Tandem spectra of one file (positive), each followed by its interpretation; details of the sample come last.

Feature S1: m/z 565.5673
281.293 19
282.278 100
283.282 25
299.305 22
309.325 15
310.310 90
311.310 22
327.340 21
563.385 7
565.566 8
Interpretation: C36H73N2O2+; most likely C36H72N2O2 as [M+H]+. No structure assigned. Class: Fatty Acyls. tR 588 s.
Possible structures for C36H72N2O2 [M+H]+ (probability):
  N-[2-(hexadecanoylamino)ethyl]octadecanamide, CCCCCCCCCCCCCCCCCC(=O)NCCNC(=O)CCCCCCCCCCCCCCC: 0.59
  other: 0.41
Annotated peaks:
  m/z 281.293 C18H37N2+
  m/z 282.278 C18H36NO+
  m/z 299.305 C18H39N2O+
  m/z 309.325 C20H41N2+
  m/z 310.310 C20H40NO+
  m/z 565.566 C36H73N2O2+ (precursor)

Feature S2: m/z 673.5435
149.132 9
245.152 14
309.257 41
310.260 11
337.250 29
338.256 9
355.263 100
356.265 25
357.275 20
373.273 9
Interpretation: C42H73O6+; most likely C42H72O6 as [M+H]+. No structure assigned. Class: Steroids and steroid derivatives. tR 606 s.
Possible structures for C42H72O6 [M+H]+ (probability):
  CCCCCCC(O)CCCCCCCCCCC(=O)OC1CCC2(C)C(CCC3C2CC(=O)C2(C)C(C(C)CCC(=O)O)CCC32)C1 (in silico): 0.09
  CCCCCCCCC=CCCCCCCCC(=O)OC1CCC2(C)C(C1)CC(O)C1C2CC(O)C2(C)C(C(C)CCC(=O)O)CCC12: 0.07
  other: 0.84
Annotated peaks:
  m/z 149.132 C11H17+
  m/z 245.152 C16H21O2+
  m/z 309.257 C23H33+
  m/z 337.250 C24H33O+
  m/z 355.263 C24H35O2+
  m/z 357.275 C24H37O2+
  m/z 373.273 C24H37O3+

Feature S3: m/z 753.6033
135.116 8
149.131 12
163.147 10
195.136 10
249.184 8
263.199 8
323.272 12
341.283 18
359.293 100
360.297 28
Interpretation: The ion is C48H81O6+. tR 450 s.
Annotated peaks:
  m/z 135.116 C10H15+
  m/z 149.131 C11H17+
  m/z 163.147 C12H19+
  m/z 195.136 C12H19O2+
  m/z 249.184 C16H25O2+
  m/z 263.199 C17H27O2+
  m/z 323.272 C24H35+
  m/z 341.283 C24H37O+
  m/z 359.293 C24H39O2+

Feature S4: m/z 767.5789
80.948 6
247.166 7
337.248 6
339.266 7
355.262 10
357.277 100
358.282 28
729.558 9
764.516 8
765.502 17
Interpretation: [M+H]+ of C48H78O7: CC(CCC(=O)O)C1CCC2C3C(O)CC4CC(OC(=O)CCC(C)C5CCC6C7CCC8CC(O)CCC8(C)C7CC(O)C56C)CCC4(C)C3CCC12C, or an isomer much like it. tR 552 s.
Possible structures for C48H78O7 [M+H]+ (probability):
  CC(CCC(=O)OC1CCC2(C)C(C1)CC(O)C1C2CCC2(C)C(C(C)CCC(=O)O)CCC12)C1CCC2C3C(O)CC4CC(O)CCC4(C)C3CCC12C: 0.14
  CC(CCC(=O)O)C1CCC2C3C(O)CC4CC(OC(=O)CCC(C)C5CCC6C7CCC8CC(O)CCC8(C)C7CC(O)C56C)CCC4(C)C3CCC12C: 0.04
  CC(CCC(=O)OC1CCC2(C)C(CCC3C2CC(O)C2(C)C(C(C)CCC(=O)O)CCC32)C1)C1CCC2C3CCC4CC(O)CCC4(C)C3CC(O)C12C: 0.04
  CC(CCC(=O)OC1CCC2(C)C(CCC3C2CC(O)C2(C)C(C(C)CCC(=O)O)CCC32)C1)C1CCC2C3C(O)CC4CC(O)CCC4(C)C3CCC12C: 0.03
  other: 0.75
Annotated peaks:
  m/z 247.166 C16H23O2+
  m/z 337.248 C24H33O+
  m/z 339.266 C24H35O+
  m/z 355.262 C24H35O2+
  m/z 357.277 C24H37O2+
  m/z 729.558 C45H77O7+ (loss of C3H2)

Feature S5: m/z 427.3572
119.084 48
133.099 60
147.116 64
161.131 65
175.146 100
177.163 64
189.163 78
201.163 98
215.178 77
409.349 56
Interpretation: The ion is C29H47O2+. tR 527 s.
Annotated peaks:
  m/z 119.084 C9H11+
  m/z 133.099 C10H13+
  m/z 147.116 C11H15+
  m/z 161.131 C12H17+
  m/z 175.146 C13H19+
  m/z 177.163 C13H21+
  m/z 189.163 C14H21+
  m/z 201.163 C15H21+
  m/z 215.178 C16H23+

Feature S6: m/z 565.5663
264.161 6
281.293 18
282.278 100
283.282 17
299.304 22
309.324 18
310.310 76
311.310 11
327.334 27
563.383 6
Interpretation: C36H73N2O2+; most likely C36H72N2O2 as [M+H]+. No structure assigned. Class: Fatty Acyls. tR 557 s.
Possible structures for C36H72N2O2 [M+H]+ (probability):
  N-[2-(hexadecanoylamino)ethyl]octadecanamide, CCCCCCCCCCCCCCCCCC(=O)NCCNC(=O)CCCCCCCCCCCCCCC: 0.59
  other: 0.41
Annotated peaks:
  m/z 281.293 C18H37N2+
  m/z 282.278 C18H36NO+
  m/z 299.304 C18H39N2O+
  m/z 309.324 C20H41N2+
  m/z 327.334 C20H43N2O+

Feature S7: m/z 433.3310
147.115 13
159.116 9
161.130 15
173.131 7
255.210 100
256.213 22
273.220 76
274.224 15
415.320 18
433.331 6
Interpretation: The ion is C27H45O4+. tR 457 s.
Annotated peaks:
  m/z 147.115 C11H15+
  m/z 159.116 C12H15+
  m/z 161.130 C12H17+
  m/z 173.131 C13H17+
  m/z 255.210 C19H27+ (loss of C8H18O4)
  m/z 273.220 C19H29O+ (loss of C8H16O3)
  m/z 415.320 C27H43O3+ (loss of H2O)
  m/z 433.331 C27H45O4+ (precursor)

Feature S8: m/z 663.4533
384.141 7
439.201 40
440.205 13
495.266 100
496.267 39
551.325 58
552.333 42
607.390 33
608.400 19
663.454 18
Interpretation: C42H63O4P, seen as [M+H]+. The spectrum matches Tris(2,4-di-tert-butylphenyl)phosphate, CC(C)(C)c1ccc(OP(=O)(Oc2ccc(C(C)(C)C)cc2C(C)(C)C)Oc2ccc(C(C)(C)C)cc2C(C)(C)C)c(C(C)(C)C)c1 (MSI level 2). Compound class: Organic acids and derivatives > Organic phosphoric acids and derivatives. tR 717 s.
Annotated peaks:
  m/z 439.201 C26H32O4P+
  m/z 551.325 C34H48O4P+ (loss of C8H16)
  m/z 607.390 C38H56O4P+ (loss of C4H8)
  m/z 663.454 C42H64O4P+ (precursor)

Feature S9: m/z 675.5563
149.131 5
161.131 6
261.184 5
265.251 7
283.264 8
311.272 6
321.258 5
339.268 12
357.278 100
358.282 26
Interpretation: The ion is C42H75O6+. Class: Steroids and steroid derivatives. tR 624 s.
Annotated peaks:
  m/z 149.131 C11H17+
  m/z 161.131 C12H17+
  m/z 261.184 C17H25O2+
  m/z 265.251 C18H33O+
  m/z 311.272 C23H35+
  m/z 339.268 C24H35O+
  m/z 357.278 C24H37O2+

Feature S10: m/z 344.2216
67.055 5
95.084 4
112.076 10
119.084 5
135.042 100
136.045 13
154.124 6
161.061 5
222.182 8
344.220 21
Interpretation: C21H29NO3, [M+H]+: Piperolein B or an isomer (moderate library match). O=C(CCCCCCC=Cc1ccc2c(c1)OCO2)N1CCCCC1. Belongs to Organoheterocyclic compounds > Benzodioxoles. tR 447 s.
Annotated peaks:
  m/z 135.042 C8H7O2+
  m/z 222.182 C14H24NO+ (loss of C7H6O2)
  m/z 344.220 C21H30NO3+ (precursor)

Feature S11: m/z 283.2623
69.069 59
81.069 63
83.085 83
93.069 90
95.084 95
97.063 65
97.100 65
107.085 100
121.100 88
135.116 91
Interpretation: The ion is C18H35O2+. Class: Fatty Acyls. tR 465 s.
Annotated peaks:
  m/z 69.069 C5H9+
  m/z 81.069 C6H9+
  m/z 83.085 C6H11+
  m/z 93.069 C7H9+ (loss of C11H26O2)
  m/z 95.084 C7H11+ (loss of C11H24O2)
  m/z 97.063 C6H9O+ (loss of C12H26O)
  m/z 97.100 C7H13+ (loss of C11H22O2)
  m/z 107.085 C8H11+ (loss of C10H24O2)
  m/z 121.100 C9H13+ (loss of C9H22O2)
  m/z 135.116 C10H15+ (loss of C8H20O2)

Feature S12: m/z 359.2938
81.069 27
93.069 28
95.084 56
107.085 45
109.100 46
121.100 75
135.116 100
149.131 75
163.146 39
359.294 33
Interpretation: The ion is C24H39O2+. Class: Steroids and steroid derivatives. tR 451 s.
Annotated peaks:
  m/z 81.069 C6H9+
  m/z 93.069 C7H9+
  m/z 95.084 C7H11+
  m/z 107.085 C8H11+
  m/z 109.100 C8H13+
  m/z 121.100 C9H13+
  m/z 135.116 C10H15+
  m/z 149.131 C11H17+
  m/z 163.146 C12H19+ (loss of C12H20O2)
  m/z 359.294 C24H39O2+ (precursor)

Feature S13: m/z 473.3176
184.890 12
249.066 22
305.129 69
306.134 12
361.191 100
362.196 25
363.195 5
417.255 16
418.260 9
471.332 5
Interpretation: C29H46O3P+; most likely C29H45O3P as [M+H]+. No structure assigned. Class: Benzene and substituted derivatives. tR 590 s.
Possible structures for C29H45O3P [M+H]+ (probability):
  CC(C)(C)c1ccc(OP(C)(=O)Oc2ccc(C(C)(C)C)cc2C(C)(C)C)c(C(C)(C)C)c1: 0.25
  bis(2,4-ditert-butylphenyl) methyl phosphite, COP(Oc1ccc(C(C)(C)C)cc1C(C)(C)C)Oc1ccc(C(C)(C)C)cc1C(C)(C)C: 0.14
  Cc1cc(C(C)(C)C)c(OP(O)Oc2ccc(C(C)(C)C)cc2C(C)(C)C)c(C(C)(C)C)c1: 0.11
  other: 0.50
Annotated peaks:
  m/z 305.129 C17H22O3P+ (loss of C12H24)
  m/z 361.191 C21H30O3P+ (loss of C8H16)
  m/z 417.255 C25H38O3P+ (loss of C4H8)

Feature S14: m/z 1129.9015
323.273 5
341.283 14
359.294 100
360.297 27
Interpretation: Unassigned. tR 450 s.

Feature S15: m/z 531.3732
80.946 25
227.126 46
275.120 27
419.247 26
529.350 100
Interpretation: No annotation. tR 482 s.

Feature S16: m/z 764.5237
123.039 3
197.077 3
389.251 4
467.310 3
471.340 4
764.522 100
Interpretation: Unknown. tR 652 s.

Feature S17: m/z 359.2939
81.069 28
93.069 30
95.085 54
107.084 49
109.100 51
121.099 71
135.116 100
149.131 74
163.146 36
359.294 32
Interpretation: The ion is C24H39O2+. tR 442 s.
Annotated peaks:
  m/z 81.069 C6H9+
  m/z 93.069 C7H9+
  m/z 95.085 C7H11+
  m/z 107.084 C8H11+
  m/z 109.100 C8H13+
  m/z 121.099 C9H13+
  m/z 135.116 C10H15+
  m/z 149.131 C11H17+
  m/z 163.146 C12H19+ (loss of C12H20O2)
  m/z 359.294 C24H39O2+ (precursor)

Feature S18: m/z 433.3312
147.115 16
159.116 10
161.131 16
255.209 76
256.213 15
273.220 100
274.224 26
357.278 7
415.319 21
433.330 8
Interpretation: The ion is C27H45O4+. tR 452 s.
Annotated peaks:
  m/z 147.115 C11H15+
  m/z 159.116 C12H15+
  m/z 161.131 C12H17+
  m/z 255.209 C19H27+ (loss of C8H18O4)
  m/z 273.220 C19H29O+ (loss of C8H16O3)
  m/z 357.278 C24H37O2+ (loss of C3H8O2)
  m/z 415.319 C27H43O3+ (loss of H2O)
  m/z 433.330 C27H45O4+ (precursor)

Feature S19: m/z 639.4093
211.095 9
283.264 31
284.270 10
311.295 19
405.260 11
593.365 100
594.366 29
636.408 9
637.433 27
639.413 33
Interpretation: Unassigned. tR 539 s.

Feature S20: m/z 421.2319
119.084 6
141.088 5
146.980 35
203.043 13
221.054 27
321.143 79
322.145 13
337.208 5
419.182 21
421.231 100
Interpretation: C18H39NaO7P+; most likely C18H39O7P as [M+Na]+. No structure assigned. Class: Organic phosphoric acids and derivatives. tR 441 s.
Possible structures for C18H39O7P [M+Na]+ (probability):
  Tri(butoxyethyl)phosphate, CCCCOCCOP(=O)(OCCOCCCC)OCCOCCCC: 0.16
  other: 0.84
Annotated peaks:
  m/z 119.084 C9H11+
  m/z 141.088 C6H14NaO2+
  m/z 146.980 C2H5NaO4P+
  m/z 203.043 C6H13NaO4P+
  m/z 321.143 C12H27NaO6P+ (loss of C6H12O)
  m/z 337.208 C16H34O5P+ (loss of C2H5NaO2)
  m/z 421.231 C18H39NaO7P+ (precursor)

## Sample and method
Sample origin: Homo sapiens
MS platform: maXis
Preparation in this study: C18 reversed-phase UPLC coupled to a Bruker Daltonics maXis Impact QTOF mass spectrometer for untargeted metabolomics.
Method: C18 RP-UPLC, Bruker maXis Impact
Title: ONR Fecal match - ONR Plasma match
Tags: human feces, human plasma
